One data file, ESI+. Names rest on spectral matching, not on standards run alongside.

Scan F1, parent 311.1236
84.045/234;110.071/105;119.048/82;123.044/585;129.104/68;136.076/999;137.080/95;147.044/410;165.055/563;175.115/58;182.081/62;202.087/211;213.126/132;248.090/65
Formula C14H18N2O6, ion [M+H]+. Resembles Glutamyltyrosine (c1cc(O)ccc1CC(NC(=O)CCC(N)C(=O)O)C(=O)O) but not peak for peak; possibly an isomer. (Organic acids and derivatives / Carboxylic acids and derivatives). Retention 97 s.
Peaks:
84.045: C4H6NO+
123.044: C7H7O2+
136.076: C8H10NO+
147.044: C9H7O2+
165.055: C9H9O3+
202.087: C12H12NO2+

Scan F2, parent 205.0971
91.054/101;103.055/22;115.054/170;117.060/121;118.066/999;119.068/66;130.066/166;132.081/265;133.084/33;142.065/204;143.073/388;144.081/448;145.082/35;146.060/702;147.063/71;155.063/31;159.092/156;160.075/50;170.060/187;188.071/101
Tryptophan, C11H12N2O2, [M+H]+, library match (level 2). SMILES NC(Cc1c[nH]c2ccccc12)C(=O)O. (Organoheterocyclic compounds / Indoles and derivatives). Retention 153 s.
Peaks:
91.054: C7H7+
115.054: C9H7+ (loss of C2H6N2O2)
118.066: C8H8N+ (loss of C3H5NO2)
130.066: C9H8N+ indolylmethyl (quinolinium)
132.081: C9H10N+ (loss of C2H3NO2)
142.065: C10H8N+ (loss of CH5NO2)
143.073: C10H9N+•
144.081: C10H10N+ (loss of CH3NO2)
146.060: C9H8NO+ (loss of C2H5NO)
159.092: C10H11N2+ tryptophan immonium
170.060: C11H8NO+ (loss of H2O + NH3)
188.071: C11H10NO2+ (loss of NH3)

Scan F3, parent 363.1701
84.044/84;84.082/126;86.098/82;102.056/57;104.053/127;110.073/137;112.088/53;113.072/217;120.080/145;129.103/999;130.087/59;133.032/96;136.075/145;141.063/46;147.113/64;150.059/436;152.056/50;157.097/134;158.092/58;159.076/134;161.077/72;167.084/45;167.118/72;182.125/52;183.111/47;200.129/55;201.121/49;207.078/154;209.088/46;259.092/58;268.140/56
C14H27N4O5S+; most likely C14H26N4O5S as [M+H]+. No structure assigned. Estimated probability 0.95. Retention 193 s.
Peaks:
84.044: C4H6NO+
104.053: C4H10NS+
112.088: C5H10N3+
120.080: C8H10N+
129.103: C6H13N2O+
130.087: C6H12NO2+
133.032: C5H9O2S+
136.075: C8H10NO+
147.113: C6H15N2O2+
150.059: C5H12NO2S+
152.056: C4H10NO5+
159.076: C6H11N2O3+
167.118: C9H15N2O+
200.129: C10H18NO3+
209.088: C5H13N4O5+
Candidates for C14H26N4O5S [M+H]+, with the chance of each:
17% CSCCC(NC(=O)CNC(=O)C(NC(=O)CN)C(C)C)C(=O)O (in silico)
83% other

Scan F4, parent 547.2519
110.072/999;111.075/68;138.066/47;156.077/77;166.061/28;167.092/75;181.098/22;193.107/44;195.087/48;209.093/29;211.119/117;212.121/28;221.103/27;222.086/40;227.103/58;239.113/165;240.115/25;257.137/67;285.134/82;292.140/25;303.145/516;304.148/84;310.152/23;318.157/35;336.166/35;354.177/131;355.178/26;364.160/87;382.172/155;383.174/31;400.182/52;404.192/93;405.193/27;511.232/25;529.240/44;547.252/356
C25H35N6O8+; most likely C25H34N6O8 as [M+H]+. No structure assigned. Class: Polypeptides. Estimated probability 0.99. Retention 219 s.
Peaks:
110.072: C5H8N3+
138.066: C6H8N3O+
156.077: C6H10N3O2+
167.092: C6H15O5+
193.107: C8H17O5+
211.119: C9H15N4O2+
227.103: C10H15N2O4+
239.113: C9H19O7+
257.137: C9H17N6O3+
285.134: C14H21O6+
354.177: C15H24N5O5+
382.172: C16H24N5O6+
400.182: C16H26N5O7+
404.192: C19H26N5O5+
547.252: C25H35N6O8+ precursor

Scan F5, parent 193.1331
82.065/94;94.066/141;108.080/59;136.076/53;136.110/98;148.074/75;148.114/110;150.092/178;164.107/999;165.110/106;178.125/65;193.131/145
C11H17N2O+; most likely C11H16N2O as [M+H]+. No structure assigned. Estimated probability 0.90. Retention 234 s.
Peaks:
82.065: C5H8N+
94.066: C6H8N+ (loss of C5H9NO)
136.076: C8H10NO+ (loss of C3H7N)
150.092: C9H12NO+ (loss of C2H5N)
164.107: C10H14NO+ (loss of CH3N)

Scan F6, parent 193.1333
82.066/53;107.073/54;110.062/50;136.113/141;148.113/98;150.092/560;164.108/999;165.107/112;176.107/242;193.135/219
C11H17N2O+; most likely C11H16N2O as [M+H]+. No structure assigned. Estimated probability 0.91. Retention 237 s.
Peaks:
136.113: C9H14N+ (loss of C2H3NO)
148.113: C10H14N+ (loss of CH3NO)
150.092: C9H12NO+ (loss of C2H5N)
164.108: C10H14NO+ (loss of CH3N)
176.107: C11H14NO+ (loss of NH3)
193.135: C11H17N2O+ precursor

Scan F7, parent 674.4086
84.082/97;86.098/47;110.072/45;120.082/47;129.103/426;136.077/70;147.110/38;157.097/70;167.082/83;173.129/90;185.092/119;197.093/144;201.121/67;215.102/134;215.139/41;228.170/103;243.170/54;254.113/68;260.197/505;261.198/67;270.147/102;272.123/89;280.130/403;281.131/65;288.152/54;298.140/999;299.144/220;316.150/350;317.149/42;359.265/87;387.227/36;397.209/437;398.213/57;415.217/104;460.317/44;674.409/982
C30H56N7O10+; most likely C30H55N7O10 as [M+H]+. No structure assigned. Class: Carboxylic acids and derivatives. Estimated probability 0.93. Retention 237 s.
Peaks:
84.082: C5H10N+
110.072: C5H8N3+
120.082: C8H10N+
129.103: C6H13N2O+
136.077: C8H10NO+
157.097: C7H13N2O2+
167.082: C8H11N2O2+
173.129: C8H17N2O2+
185.092: C8H13N2O3+
197.093: C9H13N2O3+
215.102: C7H13N5O3+•
215.139: C10H19N2O3+
260.197: C12H26N3O3+
270.147: C13H16N7+
280.130: C13H18N3O4+
288.152: C7H22N5O7+
298.140: C13H20N3O5+
316.150: C11H20N6O5+•
415.217: C13H31N6O9+
674.409: C30H56N7O10+ precursor

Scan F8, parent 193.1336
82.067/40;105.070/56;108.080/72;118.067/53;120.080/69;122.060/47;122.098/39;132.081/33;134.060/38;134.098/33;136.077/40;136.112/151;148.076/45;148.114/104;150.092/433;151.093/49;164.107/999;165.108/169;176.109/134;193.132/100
C11H17N2O+; most likely C11H16N2O as [M+H]+. No structure assigned. Estimated probability 0.92. Retention 238 s.
Peaks:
105.070: C8H9+ (loss of C3H8N2O)
108.080: C7H10N+ (loss of C4H7NO)
122.060: C7H8NO+ (loss of C4H9N)
136.077: C8H10NO+ (loss of C3H7N)
136.112: C9H14N+ (loss of C2H3NO)
148.076: C9H10NO+ (loss of C2H7N)
150.092: C9H12NO+ (loss of C2H5N)
164.107: C10H14NO+ (loss of CH3N)

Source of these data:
Organism or sample type: Kyphosus hawaiiensis
Mass spectrometer: maXis
Preparation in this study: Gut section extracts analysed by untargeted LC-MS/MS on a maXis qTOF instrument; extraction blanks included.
Material: pyloric caeca
Setting: farmed
Treatment: Sargassum diet
Title: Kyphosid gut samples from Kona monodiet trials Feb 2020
